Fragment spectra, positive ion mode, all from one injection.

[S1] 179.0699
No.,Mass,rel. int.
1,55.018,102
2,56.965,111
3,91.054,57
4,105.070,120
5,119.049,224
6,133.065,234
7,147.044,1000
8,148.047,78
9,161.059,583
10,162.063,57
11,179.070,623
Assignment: Neutral formula C10H10O3 ([M+H]+); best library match Coniferyl aldehyde, SMILES C(=CC=O)c1ccc(O)c(OC)c1. (Benzenoids > Phenols). Eluted at 9.5 min.
Assigned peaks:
179.070: C10H11O3+ precursor
161.059: C10H9O2+ (loss of H2O)
147.044: C9H7O2+ coumaroyl acylium
133.065: C9H9O+ (loss of CH2O2)
119.049: C8H7O+ (loss of C2H4O2)
105.070: C8H9+ (loss of C2H2O3)
91.054: C7H7+ benzyl/tropylium
55.018: C3H3O+

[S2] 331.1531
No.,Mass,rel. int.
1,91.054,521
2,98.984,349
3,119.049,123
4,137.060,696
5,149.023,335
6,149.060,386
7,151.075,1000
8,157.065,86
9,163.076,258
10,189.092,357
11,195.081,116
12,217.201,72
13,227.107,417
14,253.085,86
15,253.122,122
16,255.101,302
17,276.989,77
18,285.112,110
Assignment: Ion C19H23O5+, likely [M+H]+ of C19H22O5; structure open. Eluted at 9.5 min.
Assigned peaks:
285.112: C17H17O4+ (loss of C2H6O)
255.101: C16H15O3+ (loss of C3H8O2)
253.122: C17H17O2+ (loss of C2H6O3)
253.085: C16H13O3+ (loss of C3H10O2)
227.107: C15H15O2+
195.081: C14H11O+
163.076: C10H11O2+
157.065: C11H9O+
151.075: C9H11O2+
149.060: C9H9O2+
149.023: C8H5O3+
137.060: C8H9O2+
119.049: C8H7O+
91.054: C7H7+

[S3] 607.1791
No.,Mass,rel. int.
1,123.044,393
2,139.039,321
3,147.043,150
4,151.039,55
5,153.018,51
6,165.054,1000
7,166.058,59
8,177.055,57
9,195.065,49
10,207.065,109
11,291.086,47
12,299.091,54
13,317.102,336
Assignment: Ion formula C32H31O12+; adduct and structure open. Likely class: Flavonoids. Eluted at 9.6 min.
Assigned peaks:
317.102: C17H17O6+
299.091: C17H15O5+
291.086: C15H15O6+
207.065: C11H11O4+
195.065: C10H11O4+
177.055: C10H9O3+
165.054: C9H9O3+
153.018: C7H5O4+
151.039: C8H7O3+
147.043: C9H7O2+
139.039: C7H7O3+
123.044: C7H7O2+

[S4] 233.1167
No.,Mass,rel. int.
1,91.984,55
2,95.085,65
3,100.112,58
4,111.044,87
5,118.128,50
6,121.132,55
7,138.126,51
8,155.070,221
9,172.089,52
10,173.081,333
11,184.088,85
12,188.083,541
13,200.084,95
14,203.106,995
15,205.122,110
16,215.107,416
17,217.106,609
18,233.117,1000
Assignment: Ion formula C14H17O3+; adduct and structure open. Eluted at 9.6 min.
Assigned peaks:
233.117: C14H17O3+ precursor
215.107: C14H15O2+ (loss of H2O)
205.122: C13H17O2+ (loss of CO)
203.106: C13H15O2+ (loss of CH2O)
188.083: C12H12O2+•
155.070: C8H11O3+ (loss of C6H6)
111.044: C6H7O2+
95.085: C7H11+

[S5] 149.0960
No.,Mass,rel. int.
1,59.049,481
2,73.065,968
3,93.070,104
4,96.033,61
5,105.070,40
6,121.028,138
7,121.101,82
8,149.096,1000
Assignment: Ion formula C10H13O+; adduct and structure open. Eluted at 9.6 min.
Assigned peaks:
149.096: C10H13O+ precursor
121.101: C9H13+ (loss of CO)
105.070: C8H9+ (loss of C2H4O)
93.070: C7H9+ (loss of C3H4O)
73.065: C4H9O+ (loss of C6H4)
59.049: C3H7O+ (loss of C7H6)

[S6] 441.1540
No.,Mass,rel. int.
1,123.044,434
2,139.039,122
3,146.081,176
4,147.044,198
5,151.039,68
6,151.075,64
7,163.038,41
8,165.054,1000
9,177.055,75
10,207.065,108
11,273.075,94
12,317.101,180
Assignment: Tentative composition C24H25O8+. Eluted at 9.6 min.
Assigned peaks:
317.101: C17H17O6+
273.075: C15H13O5+
207.065: C11H11O4+
177.055: C10H9O3+
165.054: C9H9O3+
163.038: C9H7O3+
151.075: C9H11O2+
151.039: C8H7O3+
147.044: C9H7O2+
139.039: C7H7O3+
123.044: C7H7O2+

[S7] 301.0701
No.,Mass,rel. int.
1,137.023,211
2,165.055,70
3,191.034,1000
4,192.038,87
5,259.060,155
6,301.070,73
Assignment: Ion formula C16H13O6+; adduct and structure open. Possibly formed in the source. Eluted at 9.6 min.
Assigned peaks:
301.070: C16H13O6+ precursor
259.060: C14H11O5+ (loss of C2H2O)
191.034: C10H7O4+
165.055: C9H9O3+
137.023: C7H5O3+

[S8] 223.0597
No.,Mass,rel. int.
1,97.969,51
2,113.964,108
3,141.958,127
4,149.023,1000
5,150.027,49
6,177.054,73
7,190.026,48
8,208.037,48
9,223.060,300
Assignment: Ion C11H11O5+, likely [M+H]+ of C11H10O5; structure open. Eluted at 9.6 min.
Assigned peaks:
223.060: C11H11O5+ precursor
177.054: C10H9O3+ (loss of CH2O2)
149.023: C8H5O3+ (loss of C3H6O2)
Structure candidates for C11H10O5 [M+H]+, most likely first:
ethyl 2-(1,3-benzodioxol-5-yl)-2-oxoacetate, CCOC(=O)C(=O)c1ccc2c(c1)OCO2: 0.05
2-(2-oxopropoxycarbonyl)benzoic acid, CC(=O)COC(=O)c1ccccc1C(=O)O: 0.04
2-(oxiran-2-ylmethoxycarbonyl)benzoic acid, O=C(O)c1ccccc1C(=O)OCC1CO1: 0.03
other: 0.88

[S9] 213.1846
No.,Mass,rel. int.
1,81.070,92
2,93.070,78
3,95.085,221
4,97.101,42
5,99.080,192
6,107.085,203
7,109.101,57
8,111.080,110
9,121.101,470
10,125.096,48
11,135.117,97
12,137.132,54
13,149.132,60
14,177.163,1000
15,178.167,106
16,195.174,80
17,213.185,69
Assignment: Ion C13H25O2+, likely [M+H]+ of C13H24O2; structure open. Eluted at 9.6 min.
Assigned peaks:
213.185: C13H25O2+ precursor
195.174: C13H23O+ (loss of H2O)
177.163: C13H21+ (loss of 2 H2O)
149.132: C11H17+ (loss of C2H8O2)
137.132: C10H17+ (loss of C3H8O2)
135.117: C10H15+ (loss of C3H10O2)
125.096: C8H13O+ (loss of C5H12O)
111.080: C7H11O+
109.101: C8H13+
107.085: C8H11+
99.080: C6H11O+
97.101: C7H13+
95.085: C7H11+
93.070: C7H9+
81.070: C6H9+

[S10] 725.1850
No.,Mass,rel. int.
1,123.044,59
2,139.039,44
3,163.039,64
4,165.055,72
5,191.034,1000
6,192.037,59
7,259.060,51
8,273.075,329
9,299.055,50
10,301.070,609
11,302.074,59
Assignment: No annotation. Eluted at 9.7 min.

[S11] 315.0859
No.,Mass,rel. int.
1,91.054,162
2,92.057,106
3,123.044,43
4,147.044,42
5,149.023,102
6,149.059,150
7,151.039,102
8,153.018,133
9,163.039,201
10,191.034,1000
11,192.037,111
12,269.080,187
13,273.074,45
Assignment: Ion C17H15O6+, likely [M+H]+ of C17H14O6; structure open. Eluted at 9.7 min.
Assigned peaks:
269.080: C16H13O4+ (loss of CH2O2)
191.034: C10H7O4+
163.039: C9H7O3+
153.018: C7H5O4+
151.039: C8H7O3+
149.059: C9H9O2+
149.023: C8H5O3+
147.044: C9H7O2+
123.044: C7H7O2+
91.054: C7H7+

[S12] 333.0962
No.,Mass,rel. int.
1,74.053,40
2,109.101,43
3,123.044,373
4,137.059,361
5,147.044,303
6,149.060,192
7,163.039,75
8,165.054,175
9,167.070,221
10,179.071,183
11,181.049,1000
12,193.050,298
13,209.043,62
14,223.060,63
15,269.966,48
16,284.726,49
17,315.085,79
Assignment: Ion C17H17O7+, likely [M+H]+ of C17H16O7; structure open. Likely class: Flavonoids. Eluted at 9.7 min.
Assigned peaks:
315.085: C17H15O6+ (loss of H2O)
223.060: C11H11O5+
209.043: C10H9O5+
193.050: C10H9O4+
181.049: C9H9O4+
179.071: C10H11O3+
167.070: C9H11O3+
165.054: C9H9O3+
163.039: C9H7O3+
149.060: C9H9O2+
147.044: C9H7O2+
137.059: C8H9O2+
123.044: C7H7O2+

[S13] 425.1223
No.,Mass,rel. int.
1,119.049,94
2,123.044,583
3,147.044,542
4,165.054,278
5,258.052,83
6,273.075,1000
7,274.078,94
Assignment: Ion C23H21O8+, likely [M+H]+ of C23H20O8; structure open. Likely class: Flavonoids. Eluted at 9.7 min.
Assigned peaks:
273.075: C15H13O5+
165.054: C9H9O3+
147.044: C9H7O2+
123.044: C7H7O2+
119.049: C8H7O+

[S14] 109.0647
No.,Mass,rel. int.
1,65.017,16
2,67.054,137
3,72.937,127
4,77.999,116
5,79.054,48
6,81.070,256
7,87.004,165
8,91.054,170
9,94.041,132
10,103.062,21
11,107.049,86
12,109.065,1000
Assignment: Ion formula C7H9O+; adduct and structure open. Eluted at 9.7 min.
Assigned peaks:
109.065: C7H9O+ precursor
94.041: C6H6O+•
91.054: C7H7+ (loss of H2O)
81.070: C6H9+ (loss of CO)
79.054: C6H7+ (loss of CH2O)
67.054: C5H7+ (loss of C2H2O)

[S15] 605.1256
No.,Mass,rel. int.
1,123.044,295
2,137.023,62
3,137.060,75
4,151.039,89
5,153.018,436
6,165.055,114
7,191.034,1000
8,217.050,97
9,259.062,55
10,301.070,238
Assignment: Ion C31H25O13+, likely [M+H]+ of C31H24O13; structure open. Likely class: Flavonoids. Eluted at 9.7 min.
Assigned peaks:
301.070: C16H13O6+
217.050: C12H9O4+
191.034: C10H7O4+
165.055: C9H9O3+
153.018: C7H5O4+
151.039: C8H7O3+
137.060: C8H9O2+
137.023: C7H5O3+
123.044: C7H7O2+
Structure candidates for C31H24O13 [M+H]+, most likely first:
O=C1CC(c2ccc(O)c(O)c2)c2c(cc(O)c3c2OC(c2ccc(O)c(O)c2)C(OC(=O)c2cc(O)c(O)c(O)c2)C3)O1 (in silico): 0.13
O=C1CC(c2ccc(O)c(O)c2)c2c(O)cc3c(c2O1)CC(OC(=O)c1cc(O)c(O)c(O)c1)C(c1ccc(O)c(O)c1)O3 (in silico): 0.04
other: 0.83

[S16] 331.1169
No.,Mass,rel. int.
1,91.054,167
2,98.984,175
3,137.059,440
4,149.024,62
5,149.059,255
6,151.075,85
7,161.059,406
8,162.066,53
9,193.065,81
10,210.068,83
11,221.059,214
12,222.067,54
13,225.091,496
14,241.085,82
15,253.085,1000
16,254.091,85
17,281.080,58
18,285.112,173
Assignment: Ion C18H19O6+, likely [M+H]+ of C18H18O6; structure open. Eluted at 9.8 min.
Assigned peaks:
285.112: C17H17O4+ (loss of CH2O2)
281.080: C17H13O4+ (loss of CH6O2)
253.085: C16H13O3+ (loss of C2H6O3)
241.085: C15H13O3+ (loss of C3H6O3)
225.091: C15H13O2+
221.059: C15H9O2+
193.065: C14H9O+
161.059: C10H9O2+
151.075: C9H11O2+
149.059: C9H9O2+
149.024: C8H5O3+
137.059: C8H9O2+
91.054: C7H7+
Structure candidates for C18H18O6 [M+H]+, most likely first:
Ficusal, COc1cc(C2Oc3c(OC)cc(C=O)cc3C2CO)ccc1O: 0.34
COc1cc(O)cc(C2Oc3c(OC)cc(C=O)cc3C2CO)c1: 0.05
3,4-bis(4-hydroxy-3-methoxyphenyl)oxolan-2-one, COc1cc(C2COC(=O)C2c2ccc(O)c(OC)c2)ccc1O: 0.05
other: 0.56

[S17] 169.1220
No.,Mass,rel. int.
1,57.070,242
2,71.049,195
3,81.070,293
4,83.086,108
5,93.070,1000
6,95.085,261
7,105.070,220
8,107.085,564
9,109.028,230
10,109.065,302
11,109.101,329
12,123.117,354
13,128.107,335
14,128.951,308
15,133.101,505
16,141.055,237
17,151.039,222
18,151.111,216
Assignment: Ion C10H17O2+, likely [M+H]+ of C10H16O2; structure open. Eluted at 9.8 min.
Assigned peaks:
151.111: C10H15O+ (loss of H2O)
133.101: C10H13+ (loss of 2 H2O)
123.117: C9H15+ (loss of CH2O2)
109.101: C8H13+ (loss of C2H4O2)
109.065: C7H9O+ (loss of C3H8O)
107.085: C8H11+ (loss of C2H6O2)
105.070: C8H9+ (loss of C2H8O2)
95.085: C7H11+ (loss of C3H6O2)
93.070: C7H9+ (loss of C3H8O2)
83.086: C6H11+ (loss of C4H6O2)
81.070: C6H9+ (loss of C4H8O2)
71.049: C4H7O+ (loss of C6H10O)
57.070: C4H9+

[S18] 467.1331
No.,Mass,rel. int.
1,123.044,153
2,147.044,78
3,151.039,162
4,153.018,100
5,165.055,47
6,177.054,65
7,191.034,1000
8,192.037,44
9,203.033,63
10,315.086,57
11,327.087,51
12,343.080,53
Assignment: Ion C25H23O9+, likely [M+H]+ of C25H22O9; structure open. Likely class: Flavonoids. Eluted at 9.8 min.
Assigned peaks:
343.080: C18H15O7+
327.087: C18H15O6+
315.086: C17H15O6+
203.033: C11H7O4+
191.034: C10H7O4+
177.054: C10H9O3+
165.055: C9H9O3+
153.018: C7H5O4+
151.039: C8H7O3+
147.044: C9H7O2+
123.044: C7H7O2+
Structure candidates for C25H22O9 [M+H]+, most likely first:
COc1cc(C2CC(=O)Oc3cc(O)c4c(c32)OC(c2ccc(O)c(O)c2)C(O)C4)ccc1O: 0.11
other: 0.89

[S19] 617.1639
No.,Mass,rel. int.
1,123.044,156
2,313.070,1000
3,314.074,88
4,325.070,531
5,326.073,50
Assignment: Ion formula C33H29O12+; adduct and structure open. Eluted at 9.8 min.
Assigned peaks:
325.070: C18H13O6+
313.070: C17H13O6+
123.044: C7H7O2+

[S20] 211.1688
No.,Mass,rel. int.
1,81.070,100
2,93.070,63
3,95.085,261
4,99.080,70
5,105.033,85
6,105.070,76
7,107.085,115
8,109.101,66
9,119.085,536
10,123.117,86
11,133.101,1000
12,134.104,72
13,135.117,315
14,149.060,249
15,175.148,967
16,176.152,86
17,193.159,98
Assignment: Ion C13H23O2+, likely [M+H]+ of C13H22O2; structure open. Eluted at 9.8 min.
Assigned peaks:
193.159: C13H21O+ (loss of H2O)
175.148: C13H19+ (loss of 2 H2O)
135.117: C10H15+ (loss of C3H8O2)
133.101: C10H13+ (loss of C3H10O2)
123.117: C9H15+ (loss of C4H8O2)
109.101: C8H13+
107.085: C8H11+
105.070: C8H9+
99.080: C6H11O+
95.085: C7H11+
93.070: C7H9+
81.070: C6H9+

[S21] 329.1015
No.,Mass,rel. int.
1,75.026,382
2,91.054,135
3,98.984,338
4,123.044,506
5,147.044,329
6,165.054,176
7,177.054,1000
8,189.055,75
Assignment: Ion formula C18H17O6+; adduct and structure open. Eluted at 9.9 min.
Assigned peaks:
189.055: C11H9O3+
177.054: C10H9O3+
165.054: C9H9O3+
147.044: C9H7O2+
123.044: C7H7O2+
91.054: C7H7+

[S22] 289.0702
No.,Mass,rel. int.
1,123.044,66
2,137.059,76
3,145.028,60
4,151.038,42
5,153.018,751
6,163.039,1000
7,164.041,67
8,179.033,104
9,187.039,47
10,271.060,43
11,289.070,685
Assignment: Neutral formula C15H12O6 ([M+H]+); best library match Eriodictyol, SMILES O=C1CC(c2ccc(O)c(O)c2)Oc2cc(O)cc(O)c21. Ambiguous: 3-(3,4-Dihydroxyphenyl)-1-(2,4,6-trihydroxyphenyl)prop-2-en-1-one (O=C(C=Cc1ccc(O)c(O)c1)c1c(O)cc(O)cc1O) fits too. Belongs to Flavonoids. Eluted at 9.9 min.
Assigned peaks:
289.070: C15H13O6+ precursor
271.060: C15H11O5+ (loss of H2O)
187.039: C11H7O3+
179.033: C9H7O4+
163.039: C9H7O3+
153.018: C7H5O4+
151.038: C8H7O3+
145.028: C9H5O2+
137.059: C8H9O2+
123.044: C7H7O2+

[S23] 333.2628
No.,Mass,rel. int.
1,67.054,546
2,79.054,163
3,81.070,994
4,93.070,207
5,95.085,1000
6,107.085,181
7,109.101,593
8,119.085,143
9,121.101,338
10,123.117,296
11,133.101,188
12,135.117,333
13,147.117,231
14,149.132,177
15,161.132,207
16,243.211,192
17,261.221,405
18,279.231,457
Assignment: Ion C18H37O5+, likely [M+H]+ of C18H36O5; structure open. Likely class: Fatty Acyls. Eluted at 9.9 min.
Assigned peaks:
279.231: C18H31O2+ (loss of 3 H2O)
261.221: C18H29O+ (loss of H8O4)
243.211: C18H27+ (loss of H10O5)
161.132: C12H17+
149.132: C11H17+
147.117: C11H15+
135.117: C10H15+
133.101: C10H13+
123.117: C9H15+
121.101: C9H13+
119.085: C9H11+
109.101: C8H13+
107.085: C8H11+
95.085: C7H11+
93.070: C7H9+
81.070: C6H9+
79.054: C6H7+
67.054: C5H7+
Structure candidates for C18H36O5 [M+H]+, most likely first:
CCCCCC(O)C(O)CC(O)CCCCCCCCC(=O)O (in silico): 0.05
9,10,13-trihydroxystearic acid, CCCCCC(O)CCC(O)C(O)CCCCCCCC(=O)O: 0.04
9,12,13-trihydroxyoctadecanoic acid, CCCCCC(O)C(O)CCC(O)CCCCCCCC(=O)O (in silico): 0.03
other: 0.88

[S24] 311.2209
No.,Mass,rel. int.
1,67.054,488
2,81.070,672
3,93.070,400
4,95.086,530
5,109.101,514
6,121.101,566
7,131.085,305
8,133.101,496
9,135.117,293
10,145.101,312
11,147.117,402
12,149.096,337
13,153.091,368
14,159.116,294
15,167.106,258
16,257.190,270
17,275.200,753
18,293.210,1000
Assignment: Ion formula C18H31O4+; adduct and structure open. Likely class: Fatty Acyls. Eluted at 9.9 min.
Assigned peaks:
293.210: C18H29O3+ (loss of H2O)
275.200: C18H27O2+ (loss of 2 H2O)
257.190: C18H25O+ (loss of 3 H2O)
167.106: C10H15O2+
159.116: C12H15+
153.091: C9H13O2+
149.096: C10H13O+
147.117: C11H15+
145.101: C11H13+
135.117: C10H15+
133.101: C10H13+
131.085: C10H11+
121.101: C9H13+
109.101: C8H13+
95.086: C7H11+
93.070: C7H9+
81.070: C6H9+
67.054: C5H7+

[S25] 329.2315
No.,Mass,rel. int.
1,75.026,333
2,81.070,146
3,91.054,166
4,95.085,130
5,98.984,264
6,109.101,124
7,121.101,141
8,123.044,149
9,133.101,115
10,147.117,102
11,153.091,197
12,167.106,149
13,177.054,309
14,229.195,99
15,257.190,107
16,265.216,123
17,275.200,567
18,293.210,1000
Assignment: Ion formula C18H33O5+; adduct and structure open. Likely class: Fatty Acyls. Eluted at 9.9 min.
Assigned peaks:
293.210: C18H29O3+ (loss of 2 H2O)
275.200: C18H27O2+ (loss of 3 H2O)
265.216: C17H29O2+ (loss of CH2O2 + H2O)
257.190: C18H25O+ (loss of H8O4)
229.195: C17H25+
167.106: C10H15O2+
153.091: C9H13O2+
147.117: C11H15+
133.101: C10H13+
123.044: C7H7O2+
121.101: C9H13+
109.101: C8H13+
95.085: C7H11+
91.054: C7H7+
81.070: C6H9+

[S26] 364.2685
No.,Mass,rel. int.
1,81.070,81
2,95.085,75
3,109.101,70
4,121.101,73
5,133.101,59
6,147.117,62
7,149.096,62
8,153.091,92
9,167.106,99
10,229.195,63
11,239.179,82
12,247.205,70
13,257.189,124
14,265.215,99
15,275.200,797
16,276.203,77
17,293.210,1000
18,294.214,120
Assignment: Ion C18H38NO6+, likely [M+NH4]+ of C18H34O6; structure open. Likely class: Fatty Acyls. Eluted at 10.0 min.
Assigned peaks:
293.210: C18H29O3+ (loss of H9NO3)
275.200: C18H27O2+ (loss of H11NO4)
265.215: C17H29O2+ (loss of CH9NO4)
247.205: C17H27O+
229.195: C17H25+
167.106: C10H15O2+
153.091: C9H13O2+
149.096: C10H13O+
147.117: C11H15+
133.101: C10H13+
121.101: C9H13+
109.101: C8H13+
95.085: C7H11+
81.070: C6H9+
Structure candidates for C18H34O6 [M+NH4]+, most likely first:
Phloionic acid, O=C(O)CCCCCCCC(O)C(O)CCCCCCCC(=O)O: 0.30
other: 0.70

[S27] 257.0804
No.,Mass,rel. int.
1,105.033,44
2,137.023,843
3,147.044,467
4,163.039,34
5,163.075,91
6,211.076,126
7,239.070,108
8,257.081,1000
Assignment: Neutral formula C15H12O4 ([M+H]+); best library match isoliquiritigenin, SMILES c1(O)ccc(C=CC(=O)c2ccc(O)cc2O)cc1. Could also be Liquiritigenin (O=C1CC(c2ccc(O)cc2)Oc2cc(O)ccc21). Belongs to Phenylpropanoids and polyketides / Linear 1,3-diarylpropanoids. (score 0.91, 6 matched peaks). Eluted at 10.0 min.
Assigned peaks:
257.081: C15H13O4+ precursor
239.070: C15H11O3+ (loss of H2O)
211.076: C14H11O2+ (loss of CH2O2)
163.039: C9H7O3+ (loss of C6H6O)
147.044: C9H7O2+
137.023: C7H5O3+

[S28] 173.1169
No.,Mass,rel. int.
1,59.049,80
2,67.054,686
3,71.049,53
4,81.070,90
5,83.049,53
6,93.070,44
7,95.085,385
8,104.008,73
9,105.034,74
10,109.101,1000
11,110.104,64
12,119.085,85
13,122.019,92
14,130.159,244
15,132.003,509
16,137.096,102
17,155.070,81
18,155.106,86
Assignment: Ion C9H17O3+, likely [M+H]+ of C9H16O3; structure open. Eluted at 10.0 min.
Assigned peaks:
155.106: C9H15O2+ (loss of H2O)
137.096: C9H13O+ (loss of 2 H2O)
119.085: C9H11+ (loss of 3 H2O)
109.101: C8H13+ (loss of CH2O2 + H2O)
95.085: C7H11+ (loss of C2H6O3)
93.070: C7H9+ (loss of C2H8O3)
83.049: C5H7O+ (loss of C4H10O2)
81.070: C6H9+ (loss of C3H8O3)
71.049: C4H7O+
67.054: C5H7+
59.049: C3H7O+

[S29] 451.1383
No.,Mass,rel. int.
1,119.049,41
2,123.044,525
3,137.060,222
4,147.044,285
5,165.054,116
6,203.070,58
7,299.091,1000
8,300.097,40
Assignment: Ion C25H23O8+, likely [M+H]+ of C25H22O8; structure open. Likely class: Flavonoids. Eluted at 10.0 min.
Assigned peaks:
299.091: C17H15O5+
203.070: C12H11O3+
165.054: C9H9O3+
147.044: C9H7O2+
137.060: C8H9O2+
123.044: C7H7O2+
119.049: C8H7O+

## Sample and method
Organisms in the study include: Aspergillaceae sp., Meruliaceae sp.
Mass spectrometer: Q Exactive Plus
Run details: material: unwetted wood shavings; extract: 50/50 methanol/water
Project: Microbial and metabolic succession on common building materials under high humidity conditions
Tags: metabolomics, built environment, wood
